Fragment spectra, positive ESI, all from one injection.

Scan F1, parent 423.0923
big peaks [20-100%]:
273.0389 [C14H9O6+] / 303.0493 / 327.0505 [C17H11O7+ loss of C2H8O4] / 357.0594 / 369.0615 [C19H13O8+ loss of 3 H2O] / 387.0706 [C19H15O9+ loss of 2 H2O]
mid-size peaks [5-20%]:
60.9618 / 69.0602 / 82.8757 / 84.0973 / 125.1562 / 150.0791 / 184.9389 / 243.2823 / 313.0671 / 325.2355 / 336.3810 / 336.4166 / 339.0491 / 351.0488 / 405.0806 / 423.0937 [C19H19O11+ (precursor)]
ID: Putatively Mangiferin (C19H18O11, [M+H]+): c1(=O)c2cc(O)c(O)cc2oc2cc(O)c(C3OC(CO)C(O)C(O)C3O)c(O)c12. Class: Organoheterocyclic compounds > Benzopyrans. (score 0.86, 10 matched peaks). Retention 412 s.

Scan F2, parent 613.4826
big peaks [20-100%]:
335.2577 [C21H35O3+] / 613.4821 [C39H65O5+ (precursor)]
mid-size peaks [5-20%]:
67.0549 [C5H7+] / 81.0704 [C6H9+] / 93.0703 [C7H9+] / 95.0860 [C7H11+] / 107.0858 [C8H11+] / 109.1014 [C8H13+] / 121.1012 [C9H13+] / 123.1171 [C9H15+] / 133.1014 [C10H13+] / 135.1167 [C10H15+] / 147.1168 [C11H15+] / 149.1323 [C11H17+] / 159.1167 [C12H15+] / 161.1324 [C12H17+] / 259.2057 [C18H27O+] / 261.2209 [C18H29O+] / 333.2413 / 337.2739 [C21H37O3+] / 521.4349 [C36H57O2+ loss of C3H8O3] / 595.4708
ID: Likely formula C39H64O5 ([M+H]+, ion C39H65O5+). Likely class: Glycerolipids. Retention 475 s.

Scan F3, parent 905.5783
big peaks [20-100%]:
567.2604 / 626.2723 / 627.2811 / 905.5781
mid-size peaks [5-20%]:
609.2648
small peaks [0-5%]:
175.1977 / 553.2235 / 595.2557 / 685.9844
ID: No confident match or formula. Retention 471 s.

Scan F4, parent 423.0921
big peaks [20-100%]:
273.0388 [C14H9O6+] / 303.0495 [C15H11O7+] / 327.0488 / 339.0502 [C18H11O7+ loss of CH8O4] / 351.0502 [C19H11O7+ loss of H8O4] / 357.0595 / 369.0601 [C19H13O8+ loss of 3 H2O] / 387.0722 [C19H15O9+ loss of 2 H2O]
mid-size peaks [5-20%]:
273.0659 / 285.0382 / 313.0706 [C17H13O6+] / 325.2346 / 336.3853 / 352.0685 / 405.0794
ID: [M+H]+, C19H18O11, O=c1c2cc(O)c(O)cc2oc2cc(O)c(C3OC(CO)C(O)C(O)C3O)c(O)c12, Mangiferin [level 2]. (Organoheterocyclic compounds / Benzopyrans). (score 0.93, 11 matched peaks). Retention 426 s.

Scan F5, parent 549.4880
big peaks [20-100%]:
57.0707 [C4H9+] / 69.0706 [C5H9+] / 71.0863 [C5H11+] / 83.0861 [C6H11+] / 85.1018 [C6H13+] / 97.1017 [C7H13+] / 549.4871 [C35H65O4+ (precursor)]
mid-size peaks [5-20%]:
55.0549 [C4H7+] / 67.0550 [C5H7+] / 81.0704 [C6H9+] / 95.0859 [C7H11+] / 109.1014 [C8H13+] / 111.1174 [C8H15+] / 125.1329 [C9H17+] / 239.2372 [C16H31O+]
small peaks [0-5%]:
123.1168 [C9H15+] / 205.9436 / 472.9716
ID: Ion formula C35H65O4+; adduct and structure open. Retention 440 s.

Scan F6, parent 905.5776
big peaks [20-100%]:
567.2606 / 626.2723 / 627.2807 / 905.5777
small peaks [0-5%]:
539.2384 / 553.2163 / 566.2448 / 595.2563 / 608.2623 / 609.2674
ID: Not annotated. Retention 470 s.

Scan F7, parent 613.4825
big peaks [20-100%]:
335.2576 [C21H35O3+] / 613.4819 [C39H65O5+ (precursor)]
mid-size peaks [5-20%]:
67.0551 [C5H7+] / 81.0705 [C6H9+] / 93.0703 [C7H9+] / 95.0859 [C7H11+] / 107.0859 [C8H11+] / 109.1014 [C8H13+] / 121.1014 [C9H13+] / 123.1173 [C9H15+] / 133.1010 [C10H13+] / 135.1171 [C10H15+] / 147.1170 [C11H15+] / 149.1322 [C11H17+] / 159.1171 [C12H15+] / 173.1322 [C13H17+] / 259.2053 [C18H27O+] / 261.2211 [C18H29O+] / 333.2423 [C21H33O3+] / 337.2742 [C21H37O3+] / 521.4368 [C36H57O2+ loss of C3H8O3] / 595.4715 [C39H63O4+ loss of H2O]
ID: Likely formula C39H64O5 ([M+H]+, ion C39H65O5+). Likely class: Glycerolipids. Retention 473 s.

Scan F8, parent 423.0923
big peaks [20-100%]:
273.0391 [C14H9O6+] / 303.0499 [C15H11O7+] / 327.0492 / 339.0508 [C18H11O7+ loss of CH8O4] / 357.0620 [C18H13O8+ loss of CH6O3] / 369.0603 [C19H13O8+ loss of 3 H2O] / 387.0712 [C19H15O9+ loss of 2 H2O]
mid-size peaks [5-20%]:
83.0953 / 173.1635 / 240.2321 / 252.7319 / 299.0561 [C16H11O6+] / 313.0723 / 316.2137 / 325.2354 / 336.3936 / 351.0501 [C19H11O7+ loss of H8O4] / 405.0825 [C19H17O10+ loss of H2O] / 423.0924 [C19H19O11+ (precursor)]
small peaks [0-5%]:
71.0280
ID: Mangiferin, C19H18O11, [M+H]+, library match (level 2). SMILES O=c1c2cc(O)c(O)cc2oc2cc(O)c(C3OC(CO)C(O)C(O)C3O)c(O)c12. Class: Benzopyrans. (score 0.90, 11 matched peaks). Retention 410 s.

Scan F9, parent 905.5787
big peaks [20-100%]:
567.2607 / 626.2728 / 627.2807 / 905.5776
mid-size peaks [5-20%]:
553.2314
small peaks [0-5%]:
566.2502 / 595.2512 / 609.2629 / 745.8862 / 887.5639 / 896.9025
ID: Unknown. Retention 466 s.

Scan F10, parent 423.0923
big peaks [20-100%]:
273.0392 [C14H9O6+] / 303.0498 [C15H11O7+] / 327.0492 / 357.0606 [C18H13O8+ loss of CH6O3] / 369.0593 / 387.0699 / 405.0818 [C19H17O10+ loss of H2O]
mid-size peaks [5-20%]:
79.0582 / 224.9803 / 299.0533 / 325.2349 / 339.0505 [C18H11O7+ loss of CH8O4] / 351.0503 [C19H11O7+ loss of H8O4] / 423.0895 [C19H19O11+ (precursor)]
ID: C19H18O11, seen as [M+H]+. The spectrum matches Mangiferin, O=c1c2cc(O)c(O)cc2oc2cc(O)c(C3OC(CO)C(O)C(O)C3O)c(O)c12 (MSI level 2). Class: Organoheterocyclic compounds > Benzopyrans. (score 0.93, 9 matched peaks). Retention 423 s.

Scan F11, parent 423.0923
big peaks [20-100%]:
273.0393 [C14H9O6+] / 303.0493 / 327.0500 [C17H11O7+ loss of C2H8O4] / 357.0592 / 369.0612 [C19H13O8+ loss of 3 H2O] / 387.0718 [C19H15O9+ loss of 2 H2O]
mid-size peaks [5-20%]:
285.0381 / 298.9194 / 336.3806 / 336.4166 / 339.0491 / 351.0524 / 401.7675 / 405.0816 [C19H17O10+ loss of H2O] / 417.3656 / 423.0917 [C19H19O11+ (precursor)]
ID: Neutral formula C19H18O11 ([M+H]+); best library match Mangiferin, SMILES O=c1c2cc(O)c(O)cc2oc2cc(O)c(C3OC(CO)C(O)C(O)C3O)c(O)c12. Belongs to Organoheterocyclic compounds / Benzopyrans. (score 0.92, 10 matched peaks). Retention 419 s.

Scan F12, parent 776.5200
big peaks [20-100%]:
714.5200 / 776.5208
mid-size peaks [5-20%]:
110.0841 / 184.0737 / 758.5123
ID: No confident match or formula. Retention 452 s.

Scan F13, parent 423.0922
big peaks [20-100%]:
273.0392 [C14H9O6+] / 303.0498 [C15H11O7+] / 327.0485 / 369.0608 [C19H13O8+ loss of 3 H2O] / 387.0720 [C19H15O9+ loss of 2 H2O] / 405.0806
mid-size peaks [5-20%]:
128.9701 / 216.1818 / 285.0399 [C15H9O6+] / 299.0230 / 325.2341 / 336.4129 / 339.0497 [C18H11O7+ loss of CH8O4] / 351.0487 / 357.0631 / 423.0933 [C19H19O11+ (precursor)]
ID: Level 2: Mangiferin | C19H18O11 | [M+H]+ | Oc1c(C2OC(CO)C(O)C(O)C2O)c(O)cc2oc3cc(O)c(O)cc3c(=O)c12. Compound class: Benzopyrans. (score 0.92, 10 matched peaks). Retention 425 s.

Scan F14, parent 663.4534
big peaks [20-100%]:
439.2029 [C26H32O4P+] / 495.2656 [C30H40O4P+] / 551.3281 [C34H48O4P+] / 607.3909 [C38H56O4P+ loss of C4H8]
mid-size peaks [5-20%]:
663.4467
small peaks [0-5%]:
57.0705
ID: C42H63O4P, seen as [M+H]+. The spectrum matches Tris(2,4-di-tert-butylphenyl)phosphate, CC(C)(C)c1cc(C(C)(C)C)ccc1OP(=O)(Oc1ccc(C(C)(C)C)cc1C(C)(C)C)Oc1ccc(C(C)(C)C)cc1C(C)(C)C (MSI level 2). Class: Organic acids and derivatives > Organic phosphoric acids and derivatives. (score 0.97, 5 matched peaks). Retention 471 s.

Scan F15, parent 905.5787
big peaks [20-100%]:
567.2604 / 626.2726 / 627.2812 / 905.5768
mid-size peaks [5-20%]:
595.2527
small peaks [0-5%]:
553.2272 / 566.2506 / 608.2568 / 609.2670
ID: No annotation. Retention 469 s.

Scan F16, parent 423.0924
big peaks [20-100%]:
273.0391 [C14H9O6+] / 303.0495 [C15H11O7+] / 327.0499 [C17H11O7+ loss of C2H8O4] / 351.0500 [C19H11O7+ loss of H8O4] / 357.0616 [C18H13O8+ loss of CH6O3] / 369.0609 [C19H13O8+ loss of 3 H2O] / 387.0695 / 405.0817 [C19H17O10+ loss of H2O]
mid-size peaks [5-20%]:
66.9541 / 117.9495 / 252.1189 / 261.0374 / 273.0673 / 285.0418 / 325.2365 / 336.3995 / 339.0518 / 423.0932 [C19H19O11+ (precursor)]
ID: Putatively Mangiferin (C19H18O11, [M+H]+): O=c1c2cc(O)c(O)cc2oc2cc(O)c(C3OC(CO)C(O)C(O)C3O)c(O)c12. Class: Organoheterocyclic compounds / Benzopyrans. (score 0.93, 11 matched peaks). Retention 413 s.

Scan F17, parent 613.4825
big peaks [20-100%]:
335.2579 [C21H35O3+] / 613.4824 [C39H65O5+ (precursor)]
mid-size peaks [5-20%]:
67.0550 [C5H7+] / 81.0704 [C6H9+] / 95.0860 [C7H11+] / 107.0858 [C8H11+] / 109.1015 [C8H13+] / 121.1013 [C9H13+] / 123.1170 [C9H15+] / 133.1011 [C10H13+] / 135.1169 [C10H15+] / 147.1167 [C11H15+] / 149.1324 [C11H17+] / 159.1167 [C12H15+] / 161.1326 [C12H17+] / 173.1324 [C13H17+] / 259.2054 [C18H27O+] / 261.2211 [C18H29O+] / 333.2427 [C21H33O3+] / 337.2733 [C21H37O3+] / 521.4337 / 595.4722 [C39H63O4+ loss of H2O]
ID: Likely formula C39H64O5 ([M+H]+, ion C39H65O5+). Likely class: Glycerolipids. Retention 477 s.

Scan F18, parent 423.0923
big peaks [20-100%]:
273.0392 [C14H9O6+] / 303.0496 [C15H11O7+] / 327.0508 [C17H11O7+ loss of C2H8O4] / 339.0502 [C18H11O7+ loss of CH8O4] / 369.0602 [C19H13O8+ loss of 3 H2O] / 387.0688
mid-size peaks [5-20%]:
135.8810 / 163.8079 / 195.8986 / 299.0589 / 301.0370 / 325.2342 / 336.3806 / 336.4172 / 348.8037 / 351.0483 / 357.0600 [C18H13O8+ loss of CH6O3] / 405.0813 [C19H17O10+ loss of H2O] / 423.0903 [C19H19O11+ (precursor)]
ID: Putatively Mangiferin (C19H18O11, [M+H]+): O=c1c2cc(O)c(O)cc2oc2cc(O)c(C3OC(CO)C(O)C(O)C3O)c(O)c12. Belongs to Organoheterocyclic compounds / Benzopyrans. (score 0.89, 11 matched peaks). Retention 421 s.

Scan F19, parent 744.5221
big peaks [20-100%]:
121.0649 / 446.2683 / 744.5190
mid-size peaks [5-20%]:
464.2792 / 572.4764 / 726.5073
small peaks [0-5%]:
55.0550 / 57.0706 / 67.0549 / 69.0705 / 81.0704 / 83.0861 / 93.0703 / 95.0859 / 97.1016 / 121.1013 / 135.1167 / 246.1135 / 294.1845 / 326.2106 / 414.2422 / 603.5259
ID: Unassigned. Retention 455 s.

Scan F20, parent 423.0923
big peaks [20-100%]:
273.0392 [C14H9O6+] / 303.0496 [C15H11O7+] / 327.0501 [C17H11O7+ loss of C2H8O4] / 336.3660 / 339.0494 [C18H11O7+ loss of CH8O4] / 357.0604 [C18H13O8+ loss of CH6O3] / 369.0580 / 387.0702
mid-size peaks [5-20%]:
58.9008 / 246.8611 / 285.0400 [C15H9O6+] / 299.0553 [C16H11O6+] / 313.0708 [C17H13O6+] / 336.3275 / 341.0646 / 351.0494 [C19H11O7+ loss of H8O4] / 405.0828 [C19H17O10+ loss of H2O] / 423.0937 [C19H19O11+ (precursor)]
ID: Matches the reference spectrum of Mangiferin. Formula C19H18O11, ion [M+H]+, structure O=c1c2cc(O)c(O)cc2oc2cc(O)c(C3OC(CO)C(O)C(O)C3O)c(O)c12. Compound class: Organoheterocyclic compounds > Benzopyrans. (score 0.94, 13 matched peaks). Retention 417 s.

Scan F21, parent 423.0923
big peaks [20-100%]:
273.0389 [C14H9O6+] / 303.0495 [C15H11O7+] / 327.0498 [C17H11O7+ loss of C2H8O4] / 339.0492 / 351.0491 / 357.0614 [C18H13O8+ loss of CH6O3] / 369.0598 / 387.0704 [C19H15O9+ loss of 2 H2O] / 405.0818 [C19H17O10+ loss of H2O]
mid-size peaks [5-20%]:
127.0628 / 144.1370 / 161.2081 / 236.2760 / 285.0374 / 313.0708 [C17H13O6+] / 423.0917 [C19H19O11+ (precursor)]
ID: Level 2: Mangiferin | C19H18O11 | [M+H]+ | O=c1c2cc(O)c(O)cc2oc2cc(O)c(C3OC(CO)C(O)C(O)C3O)c(O)c12 No standard was run, so an isomer is possible. Belongs to Benzopyrans. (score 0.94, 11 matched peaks). Retention 424 s.

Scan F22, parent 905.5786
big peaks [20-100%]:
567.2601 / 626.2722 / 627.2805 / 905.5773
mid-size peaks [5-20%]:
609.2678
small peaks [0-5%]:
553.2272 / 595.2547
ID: No confident match or formula. Retention 467 s.

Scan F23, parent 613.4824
big peaks [20-100%]:
335.2578 [C21H35O3+] / 613.4818 [C39H65O5+ (precursor)]
mid-size peaks [5-20%]:
67.0550 [C5H7+] / 81.0705 [C6H9+] / 95.0860 [C7H11+] / 105.0702 [C8H9+] / 109.1015 [C8H13+] / 121.1015 [C9H13+] / 123.1169 [C9H15+] / 133.1016 [C10H13+] / 135.1170 [C10H15+] / 147.1169 [C11H15+] / 149.1328 [C11H17+] / 159.1171 [C12H15+] / 161.1325 [C12H17+] / 173.1325 [C13H17+] / 259.2055 [C18H27O+] / 261.2212 [C18H29O+] / 333.2435 [C21H33O3+] / 337.2733 [C21H37O3+] / 521.4368 [C36H57O2+ loss of C3H8O3] / 595.4734 [C39H63O4+ loss of H2O]
ID: Likely formula C39H64O5 ([M+H]+, ion C39H65O5+). Likely class: Glycerolipids. Retention 474 s.

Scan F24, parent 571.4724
big peaks [20-100%]:
69.0705 [C5H9+] / 81.0704 [C6H9+] / 83.0860 [C6H11+] / 97.1016 [C7H13+] / 121.1012 [C9H13+] / 571.4718 [C37H63O4+ (precursor)]
mid-size peaks [5-20%]:
55.0550 [C4H7+] / 57.0707 [C4H9+] / 67.0548 [C5H7+] / 71.0862 [C5H11+] / 79.0548 [C6H7+] / 91.0548 [C7H7+] / 93.0702 [C7H9+] / 95.0859 [C7H11+] / 105.0701 [C8H9+] / 107.0858 [C8H11+] / 109.1015 [C8H13+] / 111.1170 [C8H15+] / 119.0858 [C9H11+] / 133.1012 [C10H13+] / 135.1168 [C10H15+] / 261.2181
ID: Ion formula C37H63O4+; adduct and structure open. Likely class: Glycerolipids. Retention 414 s.

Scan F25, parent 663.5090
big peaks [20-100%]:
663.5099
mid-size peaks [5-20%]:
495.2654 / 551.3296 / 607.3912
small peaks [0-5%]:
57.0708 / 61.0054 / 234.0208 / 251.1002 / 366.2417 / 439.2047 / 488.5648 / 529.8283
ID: Unassigned. Retention 458 s.

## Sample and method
Sample origin: Cola nitida
Instrument: Orbitrap Fusion
Run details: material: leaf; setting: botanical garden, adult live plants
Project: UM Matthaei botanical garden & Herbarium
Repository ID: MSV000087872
